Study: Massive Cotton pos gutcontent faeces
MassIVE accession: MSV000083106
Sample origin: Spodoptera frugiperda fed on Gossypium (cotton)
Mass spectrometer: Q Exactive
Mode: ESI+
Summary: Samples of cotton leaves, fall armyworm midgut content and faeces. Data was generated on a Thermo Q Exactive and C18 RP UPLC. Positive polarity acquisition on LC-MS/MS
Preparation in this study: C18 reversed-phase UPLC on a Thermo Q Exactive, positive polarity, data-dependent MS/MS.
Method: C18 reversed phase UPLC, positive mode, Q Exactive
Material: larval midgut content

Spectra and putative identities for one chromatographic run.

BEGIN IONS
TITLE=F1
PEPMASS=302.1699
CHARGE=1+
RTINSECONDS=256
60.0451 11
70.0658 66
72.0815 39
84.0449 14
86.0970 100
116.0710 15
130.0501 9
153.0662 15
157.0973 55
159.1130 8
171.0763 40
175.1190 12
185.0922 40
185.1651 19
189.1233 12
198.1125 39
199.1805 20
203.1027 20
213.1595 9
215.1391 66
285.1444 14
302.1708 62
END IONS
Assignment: Ion C13H24N3O5+, likely [M+H]+ of C13H23N3O5; structure open. (p = 0.95).
Peak formulas, by exact mass: 302.1708 precursor; 285.1444 C13H21N2O5+; 215.1391 C10H19N2O3+; 213.1595 C11H21N2O2+; 203.1027 C8H15N2O4+; 199.1805 C11H23N2O+; 198.1125 C10H16NO3+; 189.1233 C8H17N2O3+; 185.1651 C10H21N2O+; 185.0922 C8H13N2O3+; 171.0763 C7H11N2O3+; 159.1130 C7H15N2O2+; 157.0973 C7H13N2O2+; 153.0662 C7H9N2O2+; 130.0501 C5H8NO3+; 116.0710 C5H10NO2+; 86.0970 C5H12N+; 84.0449 C4H6NO+; 72.0815 C4H10N+; 70.0658 C4H8N+; 60.0451 C2H6NO+

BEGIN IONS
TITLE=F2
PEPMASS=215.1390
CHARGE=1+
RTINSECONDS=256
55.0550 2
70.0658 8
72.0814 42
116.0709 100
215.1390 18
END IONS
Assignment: Ion formula C10H19N2O3+; adduct and structure open. Possibly formed in the source. (p = 1.00).
Peak formulas, by exact mass: 215.1390 precursor; 116.0709 C5H10NO2+; 72.0814 C4H10N+; 70.0658 C4H8N+

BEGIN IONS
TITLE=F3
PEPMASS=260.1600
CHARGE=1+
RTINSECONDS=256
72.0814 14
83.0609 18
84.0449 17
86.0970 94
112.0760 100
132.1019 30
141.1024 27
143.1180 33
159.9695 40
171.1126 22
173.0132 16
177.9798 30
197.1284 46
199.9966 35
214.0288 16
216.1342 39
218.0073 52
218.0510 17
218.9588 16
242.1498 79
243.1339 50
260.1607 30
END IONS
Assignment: Ion formula C11H22N3O4+; adduct and structure open. Likely class: Carboxylic acids and derivatives. (p = 0.97).
Peak formulas, by exact mass: 260.1607 precursor; 243.1339 C11H19N2O4+; 242.1498 C11H20N3O3+; 216.1342 C9H18N3O3+; 197.1284 C10H17N2O2+; 171.1126 C8H15N2O2+; 143.1180 C7H15N2O+; 141.1024 C7H13N2O+; 132.1019 C6H14NO2+; 112.0760 C6H10NO+; 86.0970 C5H12N+; 84.0449 C4H6NO+; 83.0609 C4H7N2+; 72.0814 C4H10N+

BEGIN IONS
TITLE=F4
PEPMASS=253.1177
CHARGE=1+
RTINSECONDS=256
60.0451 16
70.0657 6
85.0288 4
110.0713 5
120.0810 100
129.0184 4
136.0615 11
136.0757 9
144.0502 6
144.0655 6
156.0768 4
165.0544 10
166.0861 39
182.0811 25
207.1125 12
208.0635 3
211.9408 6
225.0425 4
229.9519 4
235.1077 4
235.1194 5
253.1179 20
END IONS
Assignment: [M+H]+ of C12H16N2O4: Ser-phe, NC(CO)C(=O)NC(Cc1ccccc1)C(=O)O, or an isomer much like it. Likely class: Carboxylic acids and derivatives. (p = 0.92).
Candidates for C12H16N2O4 [M+H]+, with the chance of each: Ser-phe, NC(CO)C(=O)NC(Cc1ccccc1)C(=O)O, p=92%; something else, p=8%
Peak formulas, by exact mass: 253.1179 precursor; 235.1077 C12H15N2O3+; 207.1125 C11H15N2O2+; 182.0811 C9H12NO3+; 166.0861 C9H12NO2+; 165.0544 C9H9O3+; 144.0655 C6H10NO3+; 136.0757 C8H10NO+; 136.0615 C4H10NO4+; 129.0184 C5H5O4+; 120.0810 C8H10N+; 85.0288 C4H5O2+; 70.0657 C4H8N+; 60.0451 C2H6NO+

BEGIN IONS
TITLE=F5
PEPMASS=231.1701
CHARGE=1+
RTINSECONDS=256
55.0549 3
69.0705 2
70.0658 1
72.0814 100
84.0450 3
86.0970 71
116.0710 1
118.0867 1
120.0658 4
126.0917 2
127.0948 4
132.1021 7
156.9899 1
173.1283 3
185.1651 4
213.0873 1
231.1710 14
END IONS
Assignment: Putatively ValylIsoleucine (C11H22N2O3, [M+H]+): CCC(C)C(NC(=O)C(N)C(C)C)C(=O)O No standard was run, so an isomer is possible.
Peak formulas, by exact mass: 231.1710 precursor; 185.1651 C10H21N2O+; 132.1021 C6H14NO2+; 116.0710 C5H10NO2+; 86.0970 C5H12N+; 72.0814 C4H10N+; 70.0658 C4H8N+; 55.0549 C4H7+

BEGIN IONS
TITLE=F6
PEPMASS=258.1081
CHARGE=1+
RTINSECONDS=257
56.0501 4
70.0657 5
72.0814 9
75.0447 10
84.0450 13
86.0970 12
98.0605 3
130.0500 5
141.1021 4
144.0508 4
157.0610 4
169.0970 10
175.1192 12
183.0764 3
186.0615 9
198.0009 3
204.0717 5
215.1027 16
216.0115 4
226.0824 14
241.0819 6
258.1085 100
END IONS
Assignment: Ion formula C10H16N3O5+; adduct and structure open. (p = 0.93).
Peak formulas, by exact mass: 258.1085 precursor; 241.0819 C10H13N2O5+; 226.0824 C9H12N3O4+; 215.1027 C9H15N2O4+; 183.0764 C8H11N2O3+; 169.0970 C8H13N2O2+; 157.0610 C6H9N2O3+; 141.1021 C7H13N2O+; 130.0500 C5H8NO3+; 98.0605 C5H8NO+; 86.0970 C5H12N+; 84.0450 C4H6NO+; 75.0447 C3H7O2+; 72.0814 C4H10N+; 70.0657 C4H8N+; 56.0501 C3H6N+

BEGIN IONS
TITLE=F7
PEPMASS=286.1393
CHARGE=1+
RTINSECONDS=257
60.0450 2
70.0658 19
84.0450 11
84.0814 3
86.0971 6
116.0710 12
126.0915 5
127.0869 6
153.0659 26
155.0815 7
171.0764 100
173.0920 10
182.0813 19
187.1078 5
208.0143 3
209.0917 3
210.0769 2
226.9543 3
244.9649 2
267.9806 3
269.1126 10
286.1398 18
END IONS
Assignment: Ion C12H20N3O5+, likely [M+H]+ of C12H19N3O5; structure open. (p = 0.95).
Peak formulas, by exact mass: 286.1398 precursor; 187.1078 C8H15N2O3+; 182.0813 C9H12NO3+; 173.0920 C7H13N2O3+; 171.0764 C7H11N2O3+; 155.0815 C7H11N2O2+; 153.0659 C7H9N2O2+; 127.0869 C6H11N2O+; 126.0915 C7H12NO+; 116.0710 C5H10NO2+; 86.0971 C5H12N+; 84.0450 C4H6NO+; 70.0658 C4H8N+

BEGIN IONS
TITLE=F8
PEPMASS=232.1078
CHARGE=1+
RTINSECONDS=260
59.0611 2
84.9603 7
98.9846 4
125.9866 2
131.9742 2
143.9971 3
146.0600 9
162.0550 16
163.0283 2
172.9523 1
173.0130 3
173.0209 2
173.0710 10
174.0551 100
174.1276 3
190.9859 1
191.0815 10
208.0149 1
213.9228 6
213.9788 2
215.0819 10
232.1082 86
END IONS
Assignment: Ion formula C12H14N3O2+; adduct and structure open. (p = 0.99).
Peak formulas, by exact mass: 232.1082 precursor; 215.0819 C12H11N2O2+; 191.0815 C10H11N2O2+; 174.0551 C10H8NO2+; 173.0710 C10H9N2O+; 162.0550 C9H8NO2+; 146.0600 C9H8NO+

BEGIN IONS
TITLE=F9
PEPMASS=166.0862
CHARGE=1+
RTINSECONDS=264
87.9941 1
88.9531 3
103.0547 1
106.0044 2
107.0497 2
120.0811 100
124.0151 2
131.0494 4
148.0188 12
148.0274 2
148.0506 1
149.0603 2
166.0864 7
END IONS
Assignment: Ion C9H12NO2+, likely [M+H]+ of C9H11NO2; structure open. (p = 0.98).
Candidates for C9H11NO2 [M+H]+, with the chance of each: Phenylalanine, NC(Cc1ccccc1)C(=O)O, p=46%; something else, p=54%
Peak formulas, by exact mass: 166.0864 precursor; 120.0811 C8H10N+

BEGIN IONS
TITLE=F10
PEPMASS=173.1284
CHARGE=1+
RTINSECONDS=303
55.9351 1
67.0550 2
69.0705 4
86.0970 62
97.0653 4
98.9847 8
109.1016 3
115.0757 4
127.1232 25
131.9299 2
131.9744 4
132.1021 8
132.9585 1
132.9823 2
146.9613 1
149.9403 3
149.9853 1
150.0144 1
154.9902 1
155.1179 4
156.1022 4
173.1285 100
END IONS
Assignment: Ion C8H17N2O2+, likely [M+H]+ of C8H16N2O2; structure open. Likely class: Carboxylic acids and derivatives. (p = 0.97).
Candidates for C8H16N2O2 [M+H]+, with the chance of each: CC(N)=NC(CC(C)C)C(=O)O (in silico), p=13%; something else, p=87%
Peak formulas, by exact mass: 173.1285 precursor; 156.1022 C8H14NO2+; 155.1179 C8H15N2O+; 132.1021 C6H14NO2+; 127.1232 C7H15N2+; 115.0757 C6H11O2+; 97.0653 C6H9O+; 86.0970 C5H12N+; 69.0705 C5H9+

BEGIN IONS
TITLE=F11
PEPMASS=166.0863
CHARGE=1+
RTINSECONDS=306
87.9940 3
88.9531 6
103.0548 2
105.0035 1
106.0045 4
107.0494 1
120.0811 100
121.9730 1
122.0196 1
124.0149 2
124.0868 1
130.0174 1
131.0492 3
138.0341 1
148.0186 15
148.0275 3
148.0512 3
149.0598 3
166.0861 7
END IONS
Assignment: Ion C9H12NO2+, likely [M+H]+ of C9H11NO2; structure open. Likely class: Carboxylic acids and derivatives. (p = 0.98).
Candidates for C9H11NO2 [M+H]+, with the chance of each: Phenylalanine, NC(Cc1ccccc1)C(=O)O, p=46%; something else, p=54%
Peak formulas, by exact mass: 166.0861 precursor; 120.0811 C8H10N+

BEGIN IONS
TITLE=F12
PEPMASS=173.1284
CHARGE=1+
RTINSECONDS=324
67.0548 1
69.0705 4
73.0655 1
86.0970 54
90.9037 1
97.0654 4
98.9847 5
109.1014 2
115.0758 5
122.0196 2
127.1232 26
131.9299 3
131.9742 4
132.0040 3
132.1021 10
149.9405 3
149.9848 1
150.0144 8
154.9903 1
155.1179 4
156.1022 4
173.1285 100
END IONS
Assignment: Ion C8H17N2O2+, likely [M+H]+ of C8H16N2O2; structure open. (p = 0.97).
Candidates for C8H16N2O2 [M+H]+, with the chance of each: CC(N)=NC(CC(C)C)C(=O)O (in silico), p=13%; something else, p=87%
Peak formulas, by exact mass: 173.1285 precursor; 156.1022 C8H14NO2+; 155.1179 C8H15N2O+; 132.1021 C6H14NO2+; 127.1232 C7H15N2+; 115.0758 C6H11O2+; 97.0654 C6H9O+; 86.0970 C5H12N+; 69.0705 C5H9+

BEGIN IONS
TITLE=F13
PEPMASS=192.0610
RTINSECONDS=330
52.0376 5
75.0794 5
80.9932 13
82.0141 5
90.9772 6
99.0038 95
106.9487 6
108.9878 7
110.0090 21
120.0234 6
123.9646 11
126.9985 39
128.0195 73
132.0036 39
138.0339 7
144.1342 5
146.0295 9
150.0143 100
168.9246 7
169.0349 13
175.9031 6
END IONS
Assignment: No confident match or formula.

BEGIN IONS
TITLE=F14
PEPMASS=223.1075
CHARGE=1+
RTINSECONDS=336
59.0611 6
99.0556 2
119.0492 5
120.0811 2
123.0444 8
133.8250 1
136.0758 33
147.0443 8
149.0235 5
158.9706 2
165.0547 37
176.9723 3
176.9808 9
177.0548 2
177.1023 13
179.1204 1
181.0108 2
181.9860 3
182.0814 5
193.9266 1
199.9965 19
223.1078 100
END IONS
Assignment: Ion C11H15N2O3+, likely [M+H]+ of C11H14N2O3; structure open. (p = 0.95).
Peak formulas, by exact mass: 223.1078 precursor; 182.0814 C9H12NO3+; 177.1023 C10H13N2O+; 177.0548 C10H9O3+; 165.0547 C9H9O3+; 149.0235 C8H5O3+; 147.0443 C9H7O2+; 136.0758 C8H10NO+; 123.0444 C7H7O2+; 120.0811 C8H10N+; 119.0492 C8H7O+; 99.0556 C4H7N2O+; 59.0611 C2H7N2+

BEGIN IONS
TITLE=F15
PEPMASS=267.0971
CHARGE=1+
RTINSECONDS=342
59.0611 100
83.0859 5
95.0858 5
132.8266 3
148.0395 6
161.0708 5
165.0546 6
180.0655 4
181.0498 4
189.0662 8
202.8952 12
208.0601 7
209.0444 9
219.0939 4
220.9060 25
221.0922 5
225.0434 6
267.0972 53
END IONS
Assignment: C12H15N2O5+ fits the precursor and fragments; [M+H]+ of C12H14N2O5. Structure not assigned.
Peak formulas, by exact mass: 267.0972 precursor; 221.0922 C11H13N2O3+; 209.0444 C10H9O5+; 208.0601 C10H10NO4+; 189.0662 C10H9N2O2+; 181.0498 C9H9O4+; 180.0655 C9H10NO3+; 165.0546 C9H9O3+; 161.0708 C9H9N2O+; 148.0395 C8H6NO2+; 95.0858 C7H11+; 83.0859 C6H11+; 59.0611 C2H7N2+

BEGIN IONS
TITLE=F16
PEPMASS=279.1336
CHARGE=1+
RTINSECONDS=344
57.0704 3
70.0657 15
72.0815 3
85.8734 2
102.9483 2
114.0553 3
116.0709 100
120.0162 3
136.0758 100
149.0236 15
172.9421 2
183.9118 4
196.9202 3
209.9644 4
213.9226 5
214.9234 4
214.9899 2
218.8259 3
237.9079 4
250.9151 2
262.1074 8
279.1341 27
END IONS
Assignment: Ion C14H19N2O4+, likely [M+H]+ of C14H18N2O4; structure open. Likely class: Carboxylic acids and derivatives. (p = 0.97).
Candidates for C14H18N2O4 [M+H]+, with the chance of each: tyrosyl-proline, NC(Cc1ccc(O)cc1)C(=O)N1CCCC1C(=O)O, p=30%; something else, p=70%
Peak formulas, by exact mass: 279.1341 precursor; 262.1074 C14H16NO4+; 149.0236 C8H5O3+; 136.0758 C8H10NO+; 116.0709 C5H10NO2+; 70.0657 C4H8N+

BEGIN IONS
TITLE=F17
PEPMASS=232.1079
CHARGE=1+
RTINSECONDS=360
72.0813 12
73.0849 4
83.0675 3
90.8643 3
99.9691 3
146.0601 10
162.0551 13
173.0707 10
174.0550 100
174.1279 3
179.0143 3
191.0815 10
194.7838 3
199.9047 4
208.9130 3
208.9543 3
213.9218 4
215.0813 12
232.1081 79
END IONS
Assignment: Ion formula C12H14N3O2+; adduct and structure open. (p = 0.99).
Peak formulas, by exact mass: 232.1081 precursor; 215.0813 C12H11N2O2+; 191.0815 C10H11N2O2+; 174.0550 C10H8NO2+; 173.0707 C10H9N2O+; 162.0551 C9H8NO2+; 146.0601 C9H8NO+; 72.0813 C4H10N+

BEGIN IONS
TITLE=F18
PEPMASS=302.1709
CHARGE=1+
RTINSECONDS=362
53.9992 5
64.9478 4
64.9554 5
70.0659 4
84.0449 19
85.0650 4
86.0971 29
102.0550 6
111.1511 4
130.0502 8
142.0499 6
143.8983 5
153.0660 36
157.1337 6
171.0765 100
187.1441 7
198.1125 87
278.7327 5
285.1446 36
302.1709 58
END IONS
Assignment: Ion C13H24N3O5+, likely [M+H]+ of C13H23N3O5; structure open. (p = 0.94).
Peak formulas, by exact mass: 302.1709 precursor; 285.1446 C13H21N2O5+; 198.1125 C10H16NO3+; 187.1441 C9H19N2O2+; 171.0765 C7H11N2O3+; 157.1337 C8H17N2O+; 153.0660 C7H9N2O2+; 142.0499 C6H8NO3+; 130.0502 C5H8NO3+; 102.0550 C4H8NO2+; 86.0971 C5H12N+; 85.0650 C5H9O+; 84.0449 C4H6NO+; 70.0659 C4H8N+

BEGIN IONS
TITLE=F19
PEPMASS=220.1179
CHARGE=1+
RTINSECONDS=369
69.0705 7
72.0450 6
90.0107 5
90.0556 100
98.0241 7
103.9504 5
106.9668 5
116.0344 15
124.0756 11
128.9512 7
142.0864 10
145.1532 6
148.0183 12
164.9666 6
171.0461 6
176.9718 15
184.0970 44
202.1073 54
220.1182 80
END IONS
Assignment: [M+H]+ of C9H17NO5. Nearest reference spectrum pantothenic acid, CC(C)(CO)C(O)C(=O)NCCC(=O)O; the fit is partial, so an isomer is as likely.
Peak formulas, by exact mass: 220.1182 precursor; 202.1073 C9H16NO4+; 184.0970 C9H14NO3+; 142.0864 C7H12NO2+; 124.0756 C7H10NO+; 116.0344 C4H6NO3+; 98.0241 C4H4NO2+; 90.0556 C3H8NO2+; 72.0450 C3H6NO+; 69.0705 C5H9+

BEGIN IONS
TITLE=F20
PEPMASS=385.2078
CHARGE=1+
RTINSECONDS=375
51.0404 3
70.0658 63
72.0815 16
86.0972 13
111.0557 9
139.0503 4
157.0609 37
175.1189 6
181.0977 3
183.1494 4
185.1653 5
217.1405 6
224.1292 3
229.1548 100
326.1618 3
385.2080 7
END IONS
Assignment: Ion C17H29N4O6+, likely [M+H]+ of C17H28N4O6; structure open. (p = 0.95).
Peak formulas, by exact mass: 385.2080 precursor; 229.1548 C11H21N2O3+; 185.1653 C10H21N2O+; 183.1494 C10H19N2O+; 175.1189 C6H15N4O2+; 157.0609 C6H9N2O3+; 111.0557 C5H7N2O+; 86.0972 C5H12N+; 72.0815 C4H10N+; 70.0658 C4H8N+

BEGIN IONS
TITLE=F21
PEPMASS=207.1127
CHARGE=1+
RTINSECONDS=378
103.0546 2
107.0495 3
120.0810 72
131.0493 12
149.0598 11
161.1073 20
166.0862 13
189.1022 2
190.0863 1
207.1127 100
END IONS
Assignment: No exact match. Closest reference: N-acetylphenylalanine, CC(=O)NC(Cc1ccccc1)C(=O)O ([M+H]+ 208.0968), shifted by -0.9840 (+HN -O). 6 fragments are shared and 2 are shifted. Formula C11H14N2O2, [M+H]+. Reads as O replaced by NH (such as acid to amide). Treat the relationship as a lead only.
Peak formulas, by exact mass: 207.1127 precursor; 190.0863 C11H12NO2+; 189.1022 C11H13N2O+; 166.0862 C9H12NO2+; 161.1073 C10H13N2+; 149.0598 C9H9O2+; 131.0493 C9H7O+; 120.0810 C8H10N+; 107.0495 C7H7O+; 103.0546 C8H7+

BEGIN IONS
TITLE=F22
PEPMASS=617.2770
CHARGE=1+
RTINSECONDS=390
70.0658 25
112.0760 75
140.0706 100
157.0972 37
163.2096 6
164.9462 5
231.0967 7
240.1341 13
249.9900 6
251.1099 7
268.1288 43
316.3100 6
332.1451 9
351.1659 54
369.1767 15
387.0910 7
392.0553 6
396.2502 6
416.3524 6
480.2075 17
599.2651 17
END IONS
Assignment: Ion C25H41N6O12+, likely [M+H]+ of C25H40N6O12; structure open. (p = 0.97).
Candidates for C25H40N6O12 [M+H]+, with the chance of each: CC(=O)N1CCCC1C(=O)NC(CCC(N)=O)C(=O)NC(C(=O)NC(CCC(=O)O)C(=O)NC(C(=O)O)C(C)O)C(C)O (in silico), p=19%; something else, p=81%
Peak formulas, by exact mass: 396.2502 C20H34N3O5+; 387.0910 C12H15N6O9+; 268.1288 C10H16N6O3+•; 251.1099 C6H15N6O5+; 240.1341 C11H18N3O3+; 157.0972 C7H13N2O2+; 140.0706 C7H10NO2+; 112.0760 C6H10NO+; 70.0658 C4H8N+

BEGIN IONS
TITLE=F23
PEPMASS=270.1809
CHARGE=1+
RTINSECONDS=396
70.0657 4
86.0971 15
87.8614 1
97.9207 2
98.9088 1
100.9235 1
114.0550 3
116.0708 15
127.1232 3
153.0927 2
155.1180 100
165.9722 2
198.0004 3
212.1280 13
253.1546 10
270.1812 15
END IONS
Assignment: Ion C13H24N3O3+, likely [M+H]+ of C13H23N3O3; structure open. (p = 0.86).
Peak formulas, by exact mass: 270.1812 precursor; 253.1546 C13H21N2O3+; 212.1280 C11H18NO3+; 155.1180 C8H15N2O+; 116.0708 C5H10NO2+; 86.0971 C5H12N+; 70.0657 C4H8N+

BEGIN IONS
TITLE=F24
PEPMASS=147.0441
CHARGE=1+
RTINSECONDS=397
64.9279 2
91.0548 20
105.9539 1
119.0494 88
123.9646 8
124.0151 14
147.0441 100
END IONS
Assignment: Ion formula C9H7O2+; adduct and structure open. (p = 1.00).
Peak formulas, by exact mass: 147.0441 precursor; 119.0494 C8H7O+; 91.0548 C7H7+

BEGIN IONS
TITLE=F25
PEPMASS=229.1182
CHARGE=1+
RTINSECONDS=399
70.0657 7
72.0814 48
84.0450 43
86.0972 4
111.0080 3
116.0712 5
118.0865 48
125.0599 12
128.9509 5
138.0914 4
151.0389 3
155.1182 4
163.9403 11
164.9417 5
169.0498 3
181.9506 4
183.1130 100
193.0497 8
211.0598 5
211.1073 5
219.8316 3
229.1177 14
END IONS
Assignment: Ion formula C10H17N2O4+; adduct and structure open. (p = 1.00).
Candidates for C10H16N2O4 [M+H]+, with the chance of each: Pyroglutamylvaline, CC(C)C(NC(=O)C1CCC(=O)N1)C(=O)O, p=29%; 3-(3,6-dioxo-5-propan-2-ylpiperazin-2-yl)propanoic acid, CC(C)C1NC(=O)C(CCC(=O)O)NC1=O, p=7%; something else, p=64%
Peak formulas, by exact mass: 229.1177 precursor; 211.1073 C10H15N2O3+; 183.1130 C9H15N2O2+; 125.0599 C7H9O2+; 118.0865 C5H12NO2+; 116.0712 C5H10NO2+; 84.0450 C4H6NO+; 72.0814 C4H10N+; 70.0657 C4H8N+
